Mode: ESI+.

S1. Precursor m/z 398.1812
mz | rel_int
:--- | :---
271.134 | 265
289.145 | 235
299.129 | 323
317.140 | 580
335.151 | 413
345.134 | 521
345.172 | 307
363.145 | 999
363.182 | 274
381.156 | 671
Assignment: C19H28NO8+; most likely C19H24O8 as [M+NH4]+. No structure assigned. (p = 0.98). Retention 308 s.
Annotated peaks: 271.134 C17H19O3+; 289.145 C17H21O4+; 299.129 C18H19O4+ loss of CH9NO4; 317.140 C18H21O5+ loss of CH7NO3; 345.134 C19H21O6+ loss of 2 H2O + NH3; 363.145 C19H23O7+ loss of H2O + NH3

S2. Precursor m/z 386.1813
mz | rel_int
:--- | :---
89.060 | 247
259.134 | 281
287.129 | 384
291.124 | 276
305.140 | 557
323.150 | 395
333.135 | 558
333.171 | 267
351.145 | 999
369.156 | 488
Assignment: C18H28NO8+; most likely C18H24O8 as [M+NH4]+. No structure assigned. (p = 0.98). Retention 308 s.
Annotated peaks: 89.060 C4H9O2+; 259.134 C16H19O3+; 287.129 C17H19O4+ loss of CH9NO4; 291.124 C16H19O5+ loss of C2H9NO3; 305.140 C17H21O5+ loss of CH7NO3; 323.150 C17H23O6+ loss of CH5NO2; 333.135 C18H21O6+ loss of 2 H2O + NH3; 351.145 C18H23O7+ loss of H2O + NH3; 369.156 C18H25O8+ loss of NH3

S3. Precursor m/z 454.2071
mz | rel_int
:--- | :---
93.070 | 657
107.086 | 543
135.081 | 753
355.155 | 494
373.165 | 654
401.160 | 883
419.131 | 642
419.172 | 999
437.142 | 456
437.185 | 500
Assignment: The ion is C22H32NO9+. (p = 0.95). Retention 308 s.
Annotated peaks: 93.070 C7H9+; 107.086 C8H11+; 135.081 C9H11O+; 355.155 C21H23O5+ loss of CH9NO4; 373.165 C21H25O6+ loss of CH7NO3; 401.160 C22H25O7+ loss of 2 H2O + NH3; 419.172 C22H27O8+ loss of H2O + NH3

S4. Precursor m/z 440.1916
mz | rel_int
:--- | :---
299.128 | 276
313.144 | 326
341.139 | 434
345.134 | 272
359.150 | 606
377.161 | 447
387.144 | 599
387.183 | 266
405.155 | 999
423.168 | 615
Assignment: C21H30NO9+; most likely C21H26O9 as [M+NH4]+. No structure assigned. (p = 0.95). Retention 310 s.
Annotated peaks: 299.128 C18H19O4+; 313.144 C19H21O4+; 341.139 C20H21O5+ loss of CH9NO4; 345.134 C19H21O6+ loss of C2H9NO3; 359.150 C20H23O6+ loss of CH7NO3; 377.161 C20H25O7+ loss of CH5NO2; 387.144 C21H23O7+ loss of 2 H2O + NH3; 405.155 C21H25O8+ loss of H2O + NH3

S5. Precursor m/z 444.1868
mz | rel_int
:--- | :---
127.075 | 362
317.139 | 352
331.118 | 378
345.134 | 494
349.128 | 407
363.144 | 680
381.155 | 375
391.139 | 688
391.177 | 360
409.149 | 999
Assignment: C20H30NO10+; most likely C20H26O10 as [M+NH4]+. No structure assigned. (p = 0.98). Retention 308 s.
Annotated peaks: 127.075 C7H11O2+; 317.139 C18H21O5+; 331.118 C18H19O6+; 345.134 C19H21O6+ loss of CH9NO4; 349.128 C18H21O7+ loss of C2H9NO3; 363.144 C19H23O7+ loss of CH7NO3; 381.155 C19H25O8+ loss of CH5NO2; 391.139 C20H23O8+ loss of 2 H2O + NH3; 409.149 C20H25O9+ loss of H2O + NH3

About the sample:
Source given for the study: environmental samples
Mass spectrometer: Q Exactive
Study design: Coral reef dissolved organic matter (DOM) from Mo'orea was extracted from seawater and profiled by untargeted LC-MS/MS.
Setting: coral reef, Mo'orea
Material: seawater DOM (PPL extract)
Method: Q Exactive LC-MS/MS, PPL extract
Title: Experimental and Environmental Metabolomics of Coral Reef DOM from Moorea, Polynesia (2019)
